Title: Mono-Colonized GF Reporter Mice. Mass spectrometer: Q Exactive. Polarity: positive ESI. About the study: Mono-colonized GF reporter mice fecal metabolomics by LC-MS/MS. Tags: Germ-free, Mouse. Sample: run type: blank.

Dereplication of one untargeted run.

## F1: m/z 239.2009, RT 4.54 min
big peaks, over 20%: 239.2006 [C15H27O2+ (precursor)], 223.1694 [C14H23O2+ loss of CH4], 221.1904 [C15H25O+ loss of H2O], 151.1121 [C10H15O+ loss of C5H12O], 149.1327 [C11H17+ loss of C4H10O2], 137.0965 [C9H13O+ loss of C6H14O], 135.1171 [C10H15+ loss of C5H12O2], 123.1170 [C9H15+ loss of C6H12O2], 123.0807 [C8H11O+ loss of C7H16O], 121.1015, 119.0857 [C9H11+ loss of C6H16O2], 111.0807 [C7H11O+ loss of C8H16O], 109.1014 [C8H13+ loss of C7H14O2], 109.0650 [C7H9O+ loss of C8H18O], 107.0857 [C8H11+ loss of C7H16O2], 97.0650 [C6H9O+ loss of C9H18O], 95.0856 [C7H11+ loss of C8H16O2], 93.0700 [C7H9+ loss of C8H18O2], 89.0599, 85.0649 [C5H9O+ loss of C10H18O], 83.0857 [C6H11+ loss of C9H16O2], 81.0701 [C6H9+ loss of C9H18O2], 71.0859 [C5H11+ loss of C10H16O2], 71.0494 [C4H7O+ loss of C11H20O], 69.0703 [C5H9+ loss of C10H18O2], 67.0546 [C5H7+ loss of C10H20O2], 57.0704 [C4H9+ loss of C11H18O2], 55.0547 [C4H7+ loss of C11H20O2]
-> Likely formula C15H26O2 ([M+H]+, ion C15H27O2+).

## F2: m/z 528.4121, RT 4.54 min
big peaks, over 20%: 327.2015 [C14H31O8+], 133.0863 [C6H13O3+], 89.0598 [C4H9O2+], 87.0442 [C4H7O2+], 59.0496 [C3H7O+] | mid-size peaks, 5 to 20%: 328.2055, 283.1752 [C12H27O7+], 239.1489 [C10H23O6+], 195.1230 [C8H19O5+], 177.1125 [C8H17O4+], 151.0969 [C6H15O4+], 134.0897, 117.0912 [C6H13O2+], 111.1170 [C8H15+], 97.1013 [C7H13+], 69.0702 [C5H9+] | small peaks, up to 5%: 115.0756, 107.0704, 90.0631, 83.0857 [C6H11+], 57.0704, 57.0340
-> Likely formula C26H54O9 ([M+NH4]+, ion C26H58NO9+).
Possible structures for C26H54O9 [M+NH4]+ (probability): CCCCCCCCCCC(O)COCCOCCOCCOCCOCCOCCOCCO: 0.15; OCCCCCCCCCCCCOCCOCCOCCOCCOCCOCCOCCO (in silico): 0.05; CCCCCCCCCCCC(O)OCCOCCOCCOCCOCCOCCOCCO (in silico): 0.03; not listed: 0.77

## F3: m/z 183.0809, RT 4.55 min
big peaks, over 20%: 105.0336 [C7H5O+ benzoyl] | mid-size peaks, 5 to 20%: 183.0808 [C13H11O+ (precursor)], 113.9639, 109.1014, 106.0370, 95.0856, 69.0702, 57.0704 | small peaks, up to 5%: 131.9746, 95.0492, 84.9598, 83.0857, 81.0701, 71.0495, 57.0340
-> Best structure, with high confidence: Benzophenone, O=C(c1ccccc1)c1ccccc1 (C13H10O, [M+H]+). Likely class: Benzene and substituted derivatives.
Possible structures for C13H10O [M+H]+ (probability): Benzophenone, O=C(c1ccccc1)c1ccccc1: 0.91; not listed: 0.09

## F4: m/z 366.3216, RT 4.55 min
big peaks, over 20%: 151.0967 [C6H15O4+], 89.0598 | mid-size peaks, 5 to 20%: 239.1492, 152.1000, 133.0863 | small peaks, up to 5%: 107.0704 [C4H11O3+]
-> Ion formula C19H44NO5+; adduct and structure open. This ion alone may not settle the call.

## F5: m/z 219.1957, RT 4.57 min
big peaks, over 20%: 123.0243, 107.0704 [C4H11O3+ loss of C8H16], 90.9767, 89.0598, 71.0858 [C5H11+ loss of C7H16O3], 57.0704 [C4H9+ loss of C8H18O3], 55.0547 [C4H7+ loss of C8H20O3] | mid-size peaks, 5 to 20%: 203.1794, 203.1435, 201.1281, 173.1331, 163.0757, 161.1326, 159.1169, 147.1172, 133.1014, 123.1170 [C9H15+ loss of C3H12O3], 123.0806, 121.1015, 119.0859, 109.1015 [C8H13+ loss of C4H14O3], 107.0856 [C8H11+ loss of C4H16O3], 105.0701, 105.0337, 101.0963 [C6H13O+ loss of C6H14O2], 95.0856 [C7H11+ loss of C5H16O3], 83.0857 [C6H11+ loss of C6H16O3], 81.0701 [C6H9+ loss of C6H18O3]
-> Likely formula C12H26O3 ([M+H]+, ion C12H27O3+).
Possible structures for C12H26O3 [M+H]+ (probability): 1-[2-(2-butoxyethoxy)ethoxy]butane, CCCCOCCOCCOCCCC: 0.48; not listed: 0.52

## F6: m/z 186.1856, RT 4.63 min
big peaks, over 20%: 186.1857 [C11H24NO+ (precursor)], 116.1072 [C6H14NO+ loss of C5H10] | mid-size peaks, 5 to 20%: 71.0858 [C5H11+ loss of C6H13NO] | small peaks, up to 5%: 117.1105
-> Likely formula C11H23NO ([M+H]+, ion C11H24NO+).
Possible structures for C11H23NO [M+H]+ (probability): 4-methyl-N-(2-methylbutyl)pentanamide, CCC(C)CNC(=O)CCC(C)C: 0.18; CCC(C)CNC(=O)C(C)C(C)C (in silico): 0.13; N-[(2S)-2-methylbutyl]hexanamide, CCCCCC(=O)NCC(C)CC: 0.11; N-pentylhexanamide, CCCCCNC(=O)CCCCC: 0.05; 3-methyl-N-(2-methylbutyl)pentanamide, CCC(C)CNC(=O)CC(C)CC: 0.03; not listed: 0.50

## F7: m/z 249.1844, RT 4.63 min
big peaks, over 20%: 249.1842 [C16H25O2+ (precursor)], 165.0912 [C10H13O2+ loss of C6H12], 135.1172 [C10H15+ loss of C6H10O2], 135.0808 [C9H11O+ loss of C7H14O], 133.1015 [C10H13+ loss of C6H12O2], 121.1015, 119.0858 [C9H11+ loss of C7H14O2], 109.1013 [C8H13+ loss of C8H12O2], 98.9843, 95.0856 [C7H11+ loss of C9H14O2], 85.0650 [C5H9O+ loss of C11H16O], 81.0701 [C6H9+ loss of C10H16O2], 57.0704 [C4H9+ loss of C12H16O2] | mid-size peaks, 5 to 20%: 231.1745 [C16H23O+ loss of H2O], 213.1642 [C16H21+ loss of 2 H2O], 191.1800 [C14H23+ loss of C2H2O2], 159.1168 [C12H15+ loss of C4H10O2], 147.1171 [C11H15+ loss of C5H10O2], 123.0806 [C8H11O+ loss of C8H14O], 111.0806 [C7H11O+ loss of C9H14O], 107.0857 [C8H11+ loss of C8H14O2], 93.0700 [C7H9+ loss of C9H16O2], 83.0857 [C6H11+ loss of C10H14O2], 79.0544 [C6H7+ loss of C10H18O2], 71.0858 [C5H11+ loss of C11H14O2], 69.0703 [C5H9+ loss of C11H16O2], 67.0547 [C5H7+ loss of C11H18O2], 55.0548 [C4H7+ loss of C12H18O2]
-> Tentative composition C16H25O2+. This ion alone may not settle the call.

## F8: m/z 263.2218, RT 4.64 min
big peaks, over 20%: 248.0656, 151.0967 [C6H15O4+ loss of C8H16], 133.0862, 109.1014 [C8H13+ loss of C6H18O4], 95.0856 [C7H11+ loss of C7H20O4], 89.0598, 71.0858 [C5H11+ loss of C9H20O4], 57.0704 [C4H9+] | mid-size peaks, 5 to 20%: 247.1692, 217.1585, 205.1229, 177.0916, 167.9942, 165.0912, 163.0753, 149.0964, 147.1175 [C11H15+ loss of C3H16O4], 135.1170 [C10H15+ loss of C4H16O4], 133.1016 [C10H13+ loss of C4H18O4], 123.0807 [C8H11O+ loss of C6H20O3], 121.1014, 107.0859 [C8H11+ loss of C6H20O4], 97.0650 [C6H9O+ loss of C8H22O3], 93.0700 [C7H9+ loss of C7H22O4], 85.0649 [C5H9O+ loss of C9H22O3], 83.0859 [C6H11+ loss of C8H20O4], 81.0700 [C6H9+ loss of C8H22O4], 69.0702 [C5H9+ loss of C9H22O4]
-> Likely formula C14H30O4 ([M+H]+, ion C14H31O4+).

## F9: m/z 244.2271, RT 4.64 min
big peaks, over 20%: 227.2007 [C14H27O2+ loss of NH3], 191.1798 [C14H23+ loss of 2 H2O + NH3], 151.1483 [C11H19+ loss of C3H11NO2], 149.1327 [C11H17+ loss of C3H13NO2], 135.1172, 123.1171 [C9H15+ loss of C5H15NO2], 121.1014, 109.1014 [C8H13+ loss of C6H17NO2], 107.0857 [C8H11+ loss of C6H19NO2], 95.0856 [C7H11+ loss of C7H19NO2], 83.0857 [C6H11+ loss of C8H19NO2], 69.0702 [C5H9+ loss of C9H21NO2], 55.0548 [C4H7+ loss of C10H23NO2] | mid-size peaks, 5 to 20%: 228.2040, 226.1800, 209.1904 [C14H25O+ loss of H2O + NH3], 192.1833, 152.1516, 139.1122, 127.1121 [C8H15O+ loss of C6H15NO], 99.0806 [C6H11O+ loss of C8H19NO], 97.1012 [C7H13+ loss of C7H17NO2], 93.0700 [C7H9+ loss of C7H21NO2], 85.0649 [C5H9O+ loss of C9H21NO], 81.0701 [C6H9+ loss of C8H21NO2], 73.0287 [C3H5O2+ loss of C11H25N], 67.0546 [C5H7+ loss of C9H23NO2], 57.0704 [C4H9+ loss of C10H21NO2]
-> Ion formula C14H30NO2+; adduct and structure open.

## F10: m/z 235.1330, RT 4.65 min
big peaks, over 20%: 235.1329 [C14H19O3+ (precursor)], 179.0706 [C10H11O3+ loss of C4H8], 89.0598, 57.0704 [C4H9+ loss of C10H10O3] | mid-size peaks, 5 to 20%: 219.1954, 219.1743, 217.1225 [C14H17O2+ loss of H2O], 201.1642, 189.1279 [C13H17O+ loss of CH2O2], 175.0757 [C11H11O2+ loss of C3H8O], 161.1324 [C12H17+ loss of C2H2O3], 161.0598 [C10H9O2+ loss of C4H10O], 151.0755 [C9H11O2+ loss of C5H8O], 145.1226, 121.1014, 119.0857 [C9H11+ loss of C5H8O3], 109.1013 [C8H13+ loss of C6H6O3], 107.0856 [C8H11+ loss of C6H8O3], 107.0704 [C4H11O3+ loss of C10H8], 101.0962 [C6H13O+ loss of C8H6O2], 95.0856 [C7H11+ loss of C7H8O3], 93.0699 [C7H9+ loss of C7H10O3], 83.0857 [C6H11+ loss of C8H8O3], 81.0701 [C6H9+ loss of C8H10O3], 55.0548 [C4H7+ loss of C10H12O3] | small peaks, up to 5%: 163.1329, 137.0965 [C9H13O+ loss of C5H6O2], 133.1015 [C10H13+ loss of C4H6O3]
-> Ion formula C14H19O3+; adduct and structure open.

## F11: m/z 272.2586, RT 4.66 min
big peaks, over 20%: 255.1954, 254.2479 [C16H32NO+ loss of H2O], 237.1849, 231.1383, 191.1798 [C14H23+ loss of C2H11NO2], 149.0962, 137.0965 [C9H13O+ loss of C7H21NO], 135.1171 [C10H15+ loss of C6H19NO2], 127.1120 [C8H15O+ loss of C8H19NO], 123.1171 [C9H15+ loss of C7H19NO2], 123.0807 [C8H11O+ loss of C8H23NO], 121.1013, 109.1013 [C8H13+ loss of C8H21NO2], 107.0857 [C8H11+ loss of C8H23NO2], 99.0805 [C6H11O+ loss of C10H23NO], 97.1013 [C7H13+ loss of C9H21NO2], 95.0856 [C7H11+ loss of C9H23NO2], 93.0700 [C7H9+ loss of C9H25NO2], 88.0758, 85.0649 [C5H9O+ loss of C11H25NO], 83.0857 [C6H11+ loss of C10H23NO2], 81.0701 [C6H9+ loss of C10H25NO2], 71.0859 [C5H11+], 71.0495 [C4H7O+], 69.0702 [C5H9+], 67.0546 [C5H7+], 57.0704 [C4H9+], 55.0547 [C4H7+]
-> Ion formula C16H34NO2+; adduct and structure open.

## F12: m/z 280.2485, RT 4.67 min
big peaks, over 20%: 263.2220 [C14H31O4+ loss of NH3], 263.1643, 235.1329, 151.0967 [C6H15O4+ loss of C8H19N], 133.0863, 121.1014, 109.1014 [C8H13+ loss of C6H21NO4], 95.0856 [C7H11+ loss of C7H23NO4], 89.0598, 85.0649 [C5H9O+ loss of C9H25NO3], 83.0857 [C6H11+ loss of C8H23NO4], 81.0701 [C6H9+ loss of C8H25NO4], 71.0859 [C5H11+], 69.0702 [C5H9+], 57.0704 [C4H9+] | mid-size peaks, 5 to 20%: 263.2013, 217.1587, 147.1172 [C11H15+ loss of C3H19NO4], 135.1172 [C10H15+ loss of C4H19NO4], 123.1170 [C9H15+ loss of C5H19NO4], 123.0808 [C8H11O+ loss of C6H23NO3], 119.0858 [C9H11+ loss of C5H23NO4], 116.0531, 107.0857 [C8H11+ loss of C6H23NO4], 97.1013 [C7H13+ loss of C7H21NO4], 93.0700 [C7H9+ loss of C7H25NO4], 71.0495 [C4H7O+], 67.0546 [C5H7+]
-> Likely formula C14H30O4 ([M+NH4]+, ion C14H34NO4+).

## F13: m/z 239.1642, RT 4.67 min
big peaks, over 20%: 239.1640 [C14H23O3+ (precursor)], 221.1901, 221.1538 [C14H21O2+ loss of H2O], 203.1794, 198.1856, 141.0914 [C8H13O2+ loss of C6H10O], 139.0757 [C8H11O2+ loss of C6H12O], 137.0965 [C9H13O+ loss of C5H10O2], 133.1015 [C10H13+ loss of C4H10O3], 123.1171 [C9H15+ loss of C5H8O3], 123.0806 [C8H11O+ loss of C6H12O2], 121.1014, 113.0598 [C6H9O2+ loss of C8H14O], 109.1014 [C8H13+ loss of C6H10O3], 107.0857 [C8H11+ loss of C6H12O3], 99.0805 [C6H11O+ loss of C8H12O2], 95.0856 [C7H11+ loss of C7H12O3], 95.0492 [C6H7O+ loss of C8H16O2], 93.0700 [C7H9+ loss of C7H14O3], 85.0649 [C5H9O+ loss of C9H14O2], 83.0857 [C6H11+ loss of C8H12O3], 81.0700 [C6H9+ loss of C8H14O3], 71.0858 [C5H11+ loss of C9H12O3], 71.0494 [C4H7O+ loss of C10H16O2], 69.0702 [C5H9+ loss of C9H14O3], 67.0546 [C5H7+ loss of C9H16O3], 57.0704 [C4H9+ loss of C10H14O3] | mid-size peaks, 5 to 20%: 89.0598
-> Ion formula C14H23O3+; adduct and structure open.

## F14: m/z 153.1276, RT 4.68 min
big peaks, over 20%: 97.0649 [C6H9O+ loss of C4H8], 93.0700 [C7H9+ loss of C3H8O], 83.0493 [C5H7O+ loss of C5H10], 79.0544 [C6H7+ loss of C4H10O], 55.0547 [C4H7+ loss of C6H10O] | mid-size peaks, 5 to 20%: 153.1277 [C10H17O+ (precursor)], 135.1171 [C10H15+ loss of H2O], 130.0172, 113.9640, 111.0806 [C7H11O+ loss of C3H6], 109.1014 [C8H13+ loss of C2H4O], 107.0856 [C8H11+ loss of C2H6O], 102.0219, 95.0856 [C7H11+ loss of C3H6O], 84.0526, 83.0857 [C6H11+ loss of C4H6O], 81.0700 [C6H9+ loss of C4H8O], 72.9376, 71.0495 [C4H7O+ loss of C6H10], 69.0702 [C5H9+ loss of C5H8O], 67.0546 [C5H7+ loss of C5H10O], 57.0704 [C4H9+ loss of C6H8O] | small peaks, up to 5%: 131.9748, 95.0493 [C6H7O+ loss of C4H10], 91.0544 [C7H7+ loss of C3H10O], 85.0650, 57.0341
-> Ion formula C10H17O+; adduct and structure open.

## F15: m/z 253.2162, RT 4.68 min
big peaks, over 20%: 253.2159 [C16H29O2+ (precursor)], 237.1850 [C15H25O2+ loss of CH4], 235.1695, 219.1746 [C15H23O+ loss of CH6O], 207.1019, 201.1641 [C15H21+ loss of CH8O2], 197.1177, 161.1326, 141.0550, 137.0965 [C9H13O+ loss of C7H16O], 135.1171 [C10H15+ loss of C6H14O2], 123.1169 [C9H15+ loss of C7H14O2], 123.0807 [C8H11O+ loss of C8H18O], 121.1014, 119.0858 [C9H11+ loss of C7H18O2], 111.0806 [C7H11O+ loss of C9H18O], 109.1013 [C8H13+ loss of C8H16O2], 107.0857 [C8H11+ loss of C8H18O2], 97.0649 [C6H9O+ loss of C10H20O], 95.0856 [C7H11+ loss of C9H18O2], 93.0700 [C7H9+ loss of C9H20O2], 85.0649 [C5H9O+ loss of C11H20O], 83.0856 [C6H11+ loss of C10H18O2], 81.0700 [C6H9+ loss of C10H20O2], 71.0858 [C5H11+ loss of C11H18O2], 69.0702 [C5H9+ loss of C11H20O2], 67.0546 [C5H7+ loss of C11H22O2], 57.0704 [C4H9+ loss of C12H20O2]
-> Ion formula C16H29O2+; adduct and structure open.

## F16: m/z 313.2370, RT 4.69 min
big peaks, over 20%: 279.2321, 279.1961, 277.2162 [C18H29O2+ loss of 2 H2O], 254.2844, 163.1119 [C11H15O+ loss of C7H18O3], 147.1172 [C11H15+ loss of C7H18O4], 135.1172 [C10H15+ loss of C8H18O4], 123.1171 [C9H15+ loss of C9H18O4], 121.1014, 119.0858 [C9H11+ loss of C9H22O4], 111.1171 [C8H15+], 109.1014 [C8H13+], 107.0857 [C8H11+], 97.1013 [C7H13+], 97.0650 [C6H9O+], 95.0856 [C7H11+], 95.0493 [C6H7O+], 93.0700 [C7H9+], 85.1013 [C6H13+], 83.0857 [C6H11+], 81.0701 [C6H9+], 71.0858 [C5H11+], 69.0702 [C5H9+], 67.0546 [C5H7+], 57.0704 [C4H9+], 55.0548 [C4H7+] | mid-size peaks, 5 to 20%: 123.0806 [C8H11O+ loss of C10H22O3], 85.0649 [C5H9O+]
-> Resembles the [M+H]+ spectrum of FA 18:2;O (m/z 297.2424); the precursor differs by +O. Likely C18H32O4, observed as [M+H]+. Probably an extra oxygen (hydroxylated or oxidized form); the site is not known. The link is tentative.

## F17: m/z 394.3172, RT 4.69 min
big peaks, over 20%: 195.1232 [C8H19O5+ loss of C12H25NO], 183.1747 [C12H23O+], 95.0856 [C7H11+], 89.0598 [C4H9O2+] | mid-size peaks, 5 to 20%: 196.1265, 184.1781, 165.1640 [C12H21+], 151.0967 [C6H15O4+], 133.0863 [C6H13O3+], 127.1120 [C8H15O+], 126.0528, 123.1170 [C9H15+], 123.0805 [C8H11O+], 113.0962 [C7H13O+], 109.1014 [C8H13+], 99.0805 [C6H11O+], 97.1013 [C7H13+], 85.1012 [C6H13+], 85.0649 [C5H9O+], 83.0856 [C6H11+], 81.0701 [C6H9+], 71.0859 [C5H11+], 71.0495 [C4H7O+], 69.0702 [C5H9+], 67.0546 [C5H7+], 57.0704 [C4H9+], 57.0340 [C3H5O+] | small peaks, up to 5%: 111.1169 [C8H15+]
-> Likely formula C20H40O6 ([M+NH4]+, ion C20H44NO6+).

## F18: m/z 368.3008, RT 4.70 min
big peaks, over 20%: 133.0862 [C6H13O3+], 89.0598 [C4H9O2+], 71.0858 [C5H11+], 57.0704 [C4H9+] | mid-size peaks, 5 to 20%: 351.2740 [C18H39O6+ loss of NH3], 239.1490 [C10H23O6+ loss of C8H19N], 177.1125 [C8H17O4+ loss of C10H25NO2] | small peaks, up to 5%: 352.2774, 201.1854 [C12H25O2+ loss of C6H17NO4], 151.0966, 134.0895, 90.0631, 73.0651 [C4H9O+], 69.0702 [C5H9+]
-> Likely formula C18H38O6 ([M+NH4]+, ion C18H42NO6+).
Possible structures for C18H38O6 [M+NH4]+ (probability): 3,6,9,12,15-Pentaoxatricosan-1-ol, CCCCCCCCOCCOCCOCCOCCOCCO: 0.29; CCC(C)CCCCOCCOCCOCCOCCOCCO: 0.11; not listed: 0.60

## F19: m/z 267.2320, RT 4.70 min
big peaks, over 20%: 251.2005, 135.1171 [C10H15+ loss of C7H16O2], 123.1170 [C9H15+ loss of C8H16O2], 121.1014, 109.1014 [C8H13+ loss of C9H18O2], 107.0857 [C8H11+ loss of C9H20O2], 95.0856 [C7H11+ loss of C10H20O2], 85.0649 [C5H9O+ loss of C12H22O], 83.0857 [C6H11+ loss of C11H20O2], 81.0700 [C6H9+ loss of C11H22O2], 69.0702 [C5H9+ loss of C12H22O2], 57.0704 [C4H9+] | mid-size peaks, 5 to 20%: 249.1850, 231.2108 [C17H27+ loss of 2 H2O], 191.1798, 175.1483, 161.1326, 149.1327 [C11H17+ loss of C6H14O2], 137.1329 [C10H17+ loss of C7H14O2], 133.1015 [C10H13+ loss of C7H18O2], 127.1120 [C8H15O+ loss of C9H16O], 125.0963 [C8H13O+ loss of C9H18O], 119.0858 [C9H11+ loss of C8H20O2], 97.1013 [C7H13+ loss of C10H18O2], 93.0700 [C7H9+ loss of C10H22O2], 71.0858 [C5H11+ loss of C12H20O2], 67.0546 [C5H7+], 55.0547 [C4H7+]
-> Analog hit: FA 18:1 | [M+H]+ | delta -16.0313 | -CH4. Likely C17H30O2, observed as [M+H]+. The scaffold is a hypothesis.

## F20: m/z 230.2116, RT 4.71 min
big peaks, over 20%: 230.2116 [C13H28NO2+ (precursor)], 213.1852 [C13H25O2+ loss of NH3], 212.2012 [C13H26NO+ loss of H2O], 202.2171 [C12H28NO+ loss of CO], 109.1014 [C8H13+ loss of C5H15NO2], 95.0856 [C7H11+ loss of C6H17NO2], 83.0857 [C6H11+ loss of C7H17NO2], 57.0704 [C4H9+ loss of C9H19NO2] | mid-size peaks, 5 to 20%: 203.2204, 195.1748 [C13H23O+ loss of H2O + NH3], 184.2065 [C12H26N+ loss of CH2O2], 147.0653, 135.1172 [C10H15+ loss of C3H13NO2], 129.0549, 125.0964 [C8H13O+ loss of C5H15NO], 123.1171 [C9H15+ loss of C4H13NO2], 121.1014, 111.0443, 107.0856 [C8H11+ loss of C5H17NO2], 101.0598 [C5H9O2+ loss of C8H19N], 97.1013 [C7H13+ loss of C6H15NO2], 85.0650 [C5H9O+ loss of C8H19NO], 81.0701 [C6H9+ loss of C7H19NO2], 72.0447, 71.0859 [C5H11+ loss of C8H17NO2], 69.0702 [C5H9+ loss of C8H19NO2], 62.0604, 55.0547 [C4H7+ loss of C9H21NO2]
-> Ion formula C13H28NO2+; adduct and structure open.

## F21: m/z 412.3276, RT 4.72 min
big peaks, over 20%: 133.0863 [C6H13O3+], 89.0598 [C4H9O2+], 71.0859 [C5H11+] | mid-size peaks, 5 to 20%: 395.3002 [C20H43O7+ loss of NH3], 283.1755 [C12H27O7+ loss of C8H19N], 201.1855 [C12H25O2+], 177.1125 [C8H17O4+], 90.0631, 73.0651 [C4H9O+], 57.0704 [C4H9+] | small peaks, up to 5%: 195.1232, 134.0896, 69.0702
-> Likely formula C20H42O7 ([M+NH4]+, ion C20H46NO7+).
Possible structures for C20H42O7 [M+NH4]+ (probability): CCCCCCCCOCCOCCOCCOCCOCCOCCO: 0.47; CCCCC(CC)COCCOCCOCCOCCOCCOCCO: 0.04; not listed: 0.49

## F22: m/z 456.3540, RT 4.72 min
big peaks, over 20%: 133.0863 [C6H13O3+], 89.0598 [C4H9O2+], 71.0858 [C5H11+], 57.0704 [C4H9+] | mid-size peaks, 5 to 20%: 201.1855 [C12H25O2+], 177.1124 [C8H17O4+], 137.0577, 123.0418, 73.0651 [C4H9O+] | small peaks, up to 5%: 439.3266 [C22H47O8+ loss of NH3], 134.0897, 121.0625, 117.0912 [C6H13O2+], 90.0631, 87.0442 [C4H7O2+], 69.0702 [C5H9+]
-> Likely formula C22H46O8 ([M+NH4]+, ion C22H50NO8+). Likely class: Organooxygen compounds.
Possible structures for C22H46O8 [M+NH4]+ (probability): CCCCCCCCOCCOCCOCCOCCOCCOCCOCCO: 0.47; CCCCC(CC)COCCOCCOCCOCCOCCOCCOCCO: 0.09; not listed: 0.44
